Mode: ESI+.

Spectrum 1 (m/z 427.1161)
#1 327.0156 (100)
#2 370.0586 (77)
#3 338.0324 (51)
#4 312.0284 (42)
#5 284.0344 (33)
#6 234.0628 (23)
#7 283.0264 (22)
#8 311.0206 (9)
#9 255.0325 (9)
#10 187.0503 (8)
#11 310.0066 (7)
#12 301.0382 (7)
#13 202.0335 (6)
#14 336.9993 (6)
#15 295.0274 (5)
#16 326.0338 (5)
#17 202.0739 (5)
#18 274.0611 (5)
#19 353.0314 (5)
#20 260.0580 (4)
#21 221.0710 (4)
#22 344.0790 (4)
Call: Formula C21H19ClN4O4, ion [M+H]+. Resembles Lenvatinib (O(C)c1cc2nccc(Oc3ccc(NC(=O)NC4CC4)c(Cl)c3)c2cc1C(N)=O) but not peak for peak; possibly an isomer. Elutes at 208 s.

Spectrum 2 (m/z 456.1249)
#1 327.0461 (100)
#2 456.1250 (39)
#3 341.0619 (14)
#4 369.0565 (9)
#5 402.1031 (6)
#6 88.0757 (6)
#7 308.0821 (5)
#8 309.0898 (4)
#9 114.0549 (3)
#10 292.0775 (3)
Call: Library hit: Apafant; C22H22ClN5O2S; [M+H]+; C1N=C(c2ccccc2Cl)c2cc(CCC(=O)N3CCOCC3)sc2-n2c(C)nnc21. Elutes at 227 s.

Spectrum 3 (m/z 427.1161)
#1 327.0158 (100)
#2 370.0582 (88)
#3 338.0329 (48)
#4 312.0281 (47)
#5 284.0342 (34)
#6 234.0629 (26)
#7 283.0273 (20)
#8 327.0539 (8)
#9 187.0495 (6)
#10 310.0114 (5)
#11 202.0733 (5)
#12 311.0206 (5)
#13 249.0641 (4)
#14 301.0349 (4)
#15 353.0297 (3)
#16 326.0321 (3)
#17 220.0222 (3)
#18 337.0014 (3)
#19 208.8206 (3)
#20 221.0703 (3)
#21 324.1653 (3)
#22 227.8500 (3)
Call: Fragment formulas: 370.0582 C18H13ClN3O4+, 338.0329 C17H9ClN3O3+, 327.0539 C17H12ClN2O3+, 327.0158 C16H8ClN2O4+, 283.0273 C15H8ClN2O2+, 234.0629 C8H13ClN3O3+. Formula C21H19ClN4O4, ion [M+H]+. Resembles Lenvatinib (COc1cc2nccc(Oc3ccc(NC(=O)NC4CC4)c(Cl)c3)c2cc1C(N)=O) but not peak for peak; possibly an isomer. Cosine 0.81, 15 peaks. Elutes at 214 s.

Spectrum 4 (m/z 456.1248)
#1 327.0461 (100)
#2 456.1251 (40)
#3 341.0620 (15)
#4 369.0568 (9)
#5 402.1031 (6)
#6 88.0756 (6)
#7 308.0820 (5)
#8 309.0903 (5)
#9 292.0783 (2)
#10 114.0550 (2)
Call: Main product ions: 341.0620 C17H14ClN4S+, 327.0461 C16H12ClN4S+. C22H22ClN5O2S, seen as [M+H]+. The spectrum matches Apafant, Cc1nnc2n1-c1sc(CCC(=O)N3CCOCC3)cc1C(c1ccccc1Cl)=NC2 (MSI level 2). Elutes at 230 s.

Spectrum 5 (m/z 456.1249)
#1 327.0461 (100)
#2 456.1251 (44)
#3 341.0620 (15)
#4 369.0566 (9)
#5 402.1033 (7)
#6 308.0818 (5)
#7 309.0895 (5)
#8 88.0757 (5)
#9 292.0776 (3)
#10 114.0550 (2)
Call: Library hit: Apafant; C22H22ClN5O2S; [M+H]+; Cc1nnc2n1-c1sc(CCC(=O)N3CCOCC3)cc1C(c1ccccc1Cl)=NC2. Elutes at 231 s.

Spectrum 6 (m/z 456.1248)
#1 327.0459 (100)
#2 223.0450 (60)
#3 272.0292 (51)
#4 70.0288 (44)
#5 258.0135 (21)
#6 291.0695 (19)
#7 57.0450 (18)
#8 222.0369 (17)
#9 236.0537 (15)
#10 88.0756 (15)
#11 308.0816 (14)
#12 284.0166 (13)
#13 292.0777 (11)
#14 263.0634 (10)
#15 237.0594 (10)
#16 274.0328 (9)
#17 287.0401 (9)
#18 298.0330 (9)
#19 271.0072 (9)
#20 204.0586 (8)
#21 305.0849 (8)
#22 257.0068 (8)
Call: Fragment formulas: 327.0459 C16H12ClN4S+, 272.0292 C15H11ClNS+, 70.0288 C3H4NO+. Putatively Apafant (C22H22ClN5O2S, [M+H]+): Cc1nnc2n1-c1sc(CCC(=O)N3CCOCC3)cc1C(c1ccccc1Cl)=NC2. Elutes at 233 s.

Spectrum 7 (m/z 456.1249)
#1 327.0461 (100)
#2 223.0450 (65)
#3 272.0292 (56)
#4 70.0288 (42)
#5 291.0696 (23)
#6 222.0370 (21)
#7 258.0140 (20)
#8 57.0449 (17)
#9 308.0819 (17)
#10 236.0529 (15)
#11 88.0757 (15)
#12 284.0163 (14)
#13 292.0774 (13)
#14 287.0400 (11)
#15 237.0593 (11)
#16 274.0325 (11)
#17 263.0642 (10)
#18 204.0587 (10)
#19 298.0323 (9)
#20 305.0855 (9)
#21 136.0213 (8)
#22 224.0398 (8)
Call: C22H22ClN5O2S, seen as [M+H]+. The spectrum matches Apafant, Cc1nnc2n1-c1sc(CCC(=O)N3CCOCC3)cc1C(c1ccccc1Cl)=NC2 (MSI level 2). Elutes at 228 s.

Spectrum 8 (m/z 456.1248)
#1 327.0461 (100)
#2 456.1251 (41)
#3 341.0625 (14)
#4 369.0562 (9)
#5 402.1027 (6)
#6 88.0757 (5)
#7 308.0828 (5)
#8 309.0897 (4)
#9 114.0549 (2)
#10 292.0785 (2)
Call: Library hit: Apafant; C22H22ClN5O2S; [M+H]+; Cc1nnc2n1-c1sc(CCC(=O)N3CCOCC3)cc1C(c1ccccc1Cl)=NC2. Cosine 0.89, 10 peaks. Elutes at 234 s.

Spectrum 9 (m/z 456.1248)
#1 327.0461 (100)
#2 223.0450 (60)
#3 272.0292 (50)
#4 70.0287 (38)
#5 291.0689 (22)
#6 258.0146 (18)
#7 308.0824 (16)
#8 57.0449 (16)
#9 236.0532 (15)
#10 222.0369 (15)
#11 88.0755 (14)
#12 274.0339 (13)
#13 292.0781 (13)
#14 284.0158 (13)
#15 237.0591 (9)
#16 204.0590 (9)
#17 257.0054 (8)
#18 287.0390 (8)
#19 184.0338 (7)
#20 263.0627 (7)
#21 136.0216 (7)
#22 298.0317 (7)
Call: Assigned ions: 327.0461 C16H12ClN4S+, 272.0292 C15H11ClNS+, 258.0146 C14H9ClNS+, 236.0532 C15H10NS+, 70.0287 C3H4NO+, 57.0449 C2H5N2+. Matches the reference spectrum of Apafant. Formula C22H22ClN5O2S, ion [M+H]+, structure Cc1nnc2n1-c1sc(CCC(=O)N3CCOCC3)cc1C(c1ccccc1Cl)=NC2. Elutes at 236 s.

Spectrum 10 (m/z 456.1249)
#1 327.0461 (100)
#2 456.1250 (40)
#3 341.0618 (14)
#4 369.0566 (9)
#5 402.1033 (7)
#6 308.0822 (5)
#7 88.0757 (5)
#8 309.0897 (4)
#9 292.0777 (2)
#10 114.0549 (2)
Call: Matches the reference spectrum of Apafant. Formula C22H22ClN5O2S, ion [M+H]+, structure Cc1nnc2n1-c1sc(CCC(=O)N3CCOCC3)cc1C(c1ccccc1Cl)=NC2. Elutes at 228 s.

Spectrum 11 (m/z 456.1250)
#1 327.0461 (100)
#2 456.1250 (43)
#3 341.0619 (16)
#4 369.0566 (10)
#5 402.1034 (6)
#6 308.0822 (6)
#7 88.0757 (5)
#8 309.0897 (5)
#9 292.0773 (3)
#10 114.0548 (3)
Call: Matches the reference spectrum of Apafant. Formula C22H22ClN5O2S, ion [M+H]+, structure Cc1nnc2n1-c1sc(CCC(=O)N3CCOCC3)cc1C(c1ccccc1Cl)=NC2. Elutes at 226 s.

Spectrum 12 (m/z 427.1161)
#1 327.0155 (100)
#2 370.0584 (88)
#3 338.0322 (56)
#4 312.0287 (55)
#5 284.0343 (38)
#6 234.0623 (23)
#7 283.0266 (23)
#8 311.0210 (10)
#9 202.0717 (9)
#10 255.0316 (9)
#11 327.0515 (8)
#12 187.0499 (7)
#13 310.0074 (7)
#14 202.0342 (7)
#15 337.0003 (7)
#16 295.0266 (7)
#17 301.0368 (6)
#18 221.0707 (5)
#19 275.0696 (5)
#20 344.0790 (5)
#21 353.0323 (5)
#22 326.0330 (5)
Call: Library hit: Lenvatinib; C21H19ClN4O4; [M+H]+; c1c(OC)c(C(N)=O)cc2c(Oc3ccc(NC(=O)NC4CC4)c(Cl)c3)ccnc12. Elutes at 204 s.

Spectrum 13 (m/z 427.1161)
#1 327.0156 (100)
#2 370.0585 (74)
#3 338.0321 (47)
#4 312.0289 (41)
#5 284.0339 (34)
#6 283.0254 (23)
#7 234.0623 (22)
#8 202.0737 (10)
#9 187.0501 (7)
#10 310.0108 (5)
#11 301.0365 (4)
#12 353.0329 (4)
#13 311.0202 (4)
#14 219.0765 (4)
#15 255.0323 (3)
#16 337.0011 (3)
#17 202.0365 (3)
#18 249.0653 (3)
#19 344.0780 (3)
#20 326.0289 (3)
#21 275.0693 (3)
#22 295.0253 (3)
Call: Assigned ions: 370.0585 C18H13ClN3O4+, 327.0156 C16H8ClN2O4+. [M+H]+ of C21H19ClN4O4. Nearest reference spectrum Lenvatinib, COc1cc2nccc(Oc3ccc(NC(=O)NC4CC4)c(Cl)c3)c2cc1C(N)=O; the fit is partial, so an isomer is as likely. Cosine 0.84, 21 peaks. Elutes at 212 s.

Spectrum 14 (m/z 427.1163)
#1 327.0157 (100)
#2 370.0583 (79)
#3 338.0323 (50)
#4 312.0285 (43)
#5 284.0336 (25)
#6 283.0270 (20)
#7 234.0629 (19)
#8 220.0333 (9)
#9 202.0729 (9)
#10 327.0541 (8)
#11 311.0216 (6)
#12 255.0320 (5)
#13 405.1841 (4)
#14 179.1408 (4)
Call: C21H19ClN4O4, [M+H]+: Lenvatinib or an isomer (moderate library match). COc1cc2nccc(Oc3ccc(NC(=O)NC4CC4)c(Cl)c3)c2cc1C(N)=O. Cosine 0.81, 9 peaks. Elutes at 220 s.

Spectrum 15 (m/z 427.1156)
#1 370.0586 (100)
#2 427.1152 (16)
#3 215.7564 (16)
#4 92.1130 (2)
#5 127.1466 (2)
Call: Lenvatinib, COc1cc2nccc(Oc3ccc(NC(=O)NC4CC4)c(Cl)c3)c2cc1C(N)=O; C21H19ClN4O4, [M+H]+. No standard was run. Confidence 0.92. Elutes at 225 s.
Structure candidates for C21H19ClN4O4 [M+H]+, most likely first: 0.92 Lenvatinib, COc1cc2nccc(Oc3ccc(NC(=O)NC4CC4)c(Cl)c3)c2cc1C(N)=O; 0.08 not listed

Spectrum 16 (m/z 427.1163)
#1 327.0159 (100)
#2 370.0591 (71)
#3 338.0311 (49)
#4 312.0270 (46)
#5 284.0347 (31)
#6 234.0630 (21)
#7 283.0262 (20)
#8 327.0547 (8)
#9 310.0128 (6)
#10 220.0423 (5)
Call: Lenvatinib, COc1cc2nccc(Oc3ccc(NC(=O)NC4CC4)c(Cl)c3)c2cc1C(N)=O; C21H19ClN4O4, [M+H]+. No standard was run. Confidence 1.00. Elutes at 219 s.
Structure candidates for C21H19ClN4O4 [M+H]+, most likely first: 1.00 Lenvatinib, COc1cc2nccc(Oc3ccc(NC(=O)NC4CC4)c(Cl)c3)c2cc1C(N)=O; 0.00 not listed

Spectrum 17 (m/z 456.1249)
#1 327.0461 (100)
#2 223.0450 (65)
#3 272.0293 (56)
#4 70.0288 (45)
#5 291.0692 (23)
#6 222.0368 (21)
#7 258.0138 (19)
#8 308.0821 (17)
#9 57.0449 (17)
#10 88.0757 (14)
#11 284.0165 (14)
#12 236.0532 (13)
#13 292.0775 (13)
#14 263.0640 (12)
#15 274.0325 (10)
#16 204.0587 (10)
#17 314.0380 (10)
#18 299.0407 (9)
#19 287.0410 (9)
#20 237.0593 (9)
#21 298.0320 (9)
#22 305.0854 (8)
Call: Fragments: 327.0461 C16H12ClN4S+, 272.0293 C15H11ClNS+, 258.0138 C14H9ClNS+, 222.0368 C14H8NS+, 70.0288 C3H4NO+, 57.0449 C2H5N2+. Neutral formula C22H22ClN5O2S ([M+H]+); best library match Apafant, SMILES Cc1nnc2n1-c1sc(CCC(=O)N3CCOCC3)cc1C(c1ccccc1Cl)=NC2. Elutes at 231 s.

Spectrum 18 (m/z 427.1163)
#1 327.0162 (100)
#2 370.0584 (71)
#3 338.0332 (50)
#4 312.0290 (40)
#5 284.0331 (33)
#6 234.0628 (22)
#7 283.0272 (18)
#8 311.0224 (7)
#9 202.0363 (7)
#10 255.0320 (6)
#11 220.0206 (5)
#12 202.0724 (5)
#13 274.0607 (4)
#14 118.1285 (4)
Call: Level 3: C21H19ClN4O4 | [M+H]+ | Lenvatinib or isomer | COc1cc2nccc(Oc3ccc(NC(=O)NC4CC4)c(Cl)c3)c2cc1C(N)=O. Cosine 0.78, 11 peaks. Elutes at 218 s.

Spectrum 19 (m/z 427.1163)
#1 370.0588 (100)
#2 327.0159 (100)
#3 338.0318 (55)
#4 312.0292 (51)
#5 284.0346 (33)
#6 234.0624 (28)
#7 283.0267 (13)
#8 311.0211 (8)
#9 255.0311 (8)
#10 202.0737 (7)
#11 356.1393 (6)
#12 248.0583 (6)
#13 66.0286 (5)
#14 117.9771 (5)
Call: [M+H]+ of C21H19ClN4O4. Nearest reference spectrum Lenvatinib, C1(NC(=O)Nc2ccc(Oc3ccnc4cc(OC)c(C(N)=O)cc34)cc2Cl)CC1; the fit is partial, so an isomer is as likely. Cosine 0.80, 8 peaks. Elutes at 222 s.

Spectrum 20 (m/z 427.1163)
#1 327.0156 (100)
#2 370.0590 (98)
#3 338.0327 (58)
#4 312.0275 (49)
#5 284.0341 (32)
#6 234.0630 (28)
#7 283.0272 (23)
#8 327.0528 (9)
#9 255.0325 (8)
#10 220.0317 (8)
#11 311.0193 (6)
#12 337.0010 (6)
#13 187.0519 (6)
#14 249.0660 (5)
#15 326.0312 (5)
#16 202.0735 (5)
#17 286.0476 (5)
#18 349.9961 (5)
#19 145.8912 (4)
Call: Main product ions: 370.0590 C18H13ClN3O4+, 327.0156 C16H8ClN2O4+. Level 3: C21H19ClN4O4 | [M+H]+ | Lenvatinib or isomer | COc1cc2nccc(Oc3ccc(NC(=O)NC4CC4)c(Cl)c3)c2cc1C(N)=O. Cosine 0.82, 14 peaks. Elutes at 216 s.

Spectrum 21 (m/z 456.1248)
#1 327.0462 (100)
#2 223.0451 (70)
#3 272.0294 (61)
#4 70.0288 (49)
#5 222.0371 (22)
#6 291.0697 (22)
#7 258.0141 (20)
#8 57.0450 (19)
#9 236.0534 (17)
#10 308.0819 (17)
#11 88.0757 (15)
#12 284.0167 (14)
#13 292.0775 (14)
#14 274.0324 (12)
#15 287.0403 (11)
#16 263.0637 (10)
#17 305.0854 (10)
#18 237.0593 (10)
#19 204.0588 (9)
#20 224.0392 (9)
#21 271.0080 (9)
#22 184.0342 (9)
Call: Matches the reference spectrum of Apafant. Formula C22H22ClN5O2S, ion [M+H]+, structure Cc1nnc2n1-c1sc(CCC(=O)N3CCOCC3)cc1C(c1ccccc1Cl)=NC2. Elutes at 227 s.

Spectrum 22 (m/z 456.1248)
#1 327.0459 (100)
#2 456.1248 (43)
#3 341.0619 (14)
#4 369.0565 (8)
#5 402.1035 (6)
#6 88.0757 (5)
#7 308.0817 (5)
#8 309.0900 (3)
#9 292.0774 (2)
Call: Putatively Apafant (C22H22ClN5O2S, [M+H]+): c12nnc(C)n1-c1sc(CCC(=O)N3CCOCC3)cc1C(c1ccccc1Cl)=NC2. Elutes at 233 s.

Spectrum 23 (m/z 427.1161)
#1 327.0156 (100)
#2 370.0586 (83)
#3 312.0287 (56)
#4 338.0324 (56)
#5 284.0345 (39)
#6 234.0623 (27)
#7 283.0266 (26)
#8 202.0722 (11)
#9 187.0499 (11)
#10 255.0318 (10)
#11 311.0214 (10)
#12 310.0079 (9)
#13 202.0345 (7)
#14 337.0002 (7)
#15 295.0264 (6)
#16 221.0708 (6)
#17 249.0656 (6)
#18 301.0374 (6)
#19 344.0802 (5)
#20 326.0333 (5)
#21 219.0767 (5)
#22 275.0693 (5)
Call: Tentative: Lenvatinib (C21H19ClN4O4, [M+H]+), Clc1cc(Oc2ccnc3cc(OC)c(C(N)=O)cc23)ccc1NC(=O)NC1CC1, or a close isomer. Elutes at 202 s.

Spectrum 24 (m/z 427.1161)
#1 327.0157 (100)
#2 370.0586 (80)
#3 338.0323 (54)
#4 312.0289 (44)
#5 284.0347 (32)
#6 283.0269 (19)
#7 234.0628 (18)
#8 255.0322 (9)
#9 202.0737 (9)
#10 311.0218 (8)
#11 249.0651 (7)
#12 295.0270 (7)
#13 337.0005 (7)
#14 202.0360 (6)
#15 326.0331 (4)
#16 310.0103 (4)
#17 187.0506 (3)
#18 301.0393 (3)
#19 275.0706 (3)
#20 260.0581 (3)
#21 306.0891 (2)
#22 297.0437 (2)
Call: Main product ions: 370.0586 C18H13ClN3O4+, 338.0323 C17H9ClN3O3+, 327.0157 C16H8ClN2O4+, 283.0269 C15H8ClN2O2+, 255.0322 C14H8ClN2O+, 202.0737 C8H13ClN3O+. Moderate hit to Lenvatinib, c12cc(OC)c(C(N)=O)cc1c(Oc1ccc(NC(=O)NC3CC3)c(Cl)c1)ccn2; C21H19ClN4O4 as [M+H]+. The formula is firmer than the structure. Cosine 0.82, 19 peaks. Elutes at 211 s.

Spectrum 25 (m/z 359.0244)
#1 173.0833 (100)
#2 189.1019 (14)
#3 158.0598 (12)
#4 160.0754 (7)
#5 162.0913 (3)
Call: No annotation. Elutes at 233 s.

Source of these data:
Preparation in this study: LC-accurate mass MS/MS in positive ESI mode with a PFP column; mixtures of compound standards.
Sample: method: positive ESI, PFP column; material: mixture of reference compounds (metabolites and exposome chemicals); run type: standard
Study: 2022 CASMI Contest - Raw Data
Tags: CASMI Metabolomics
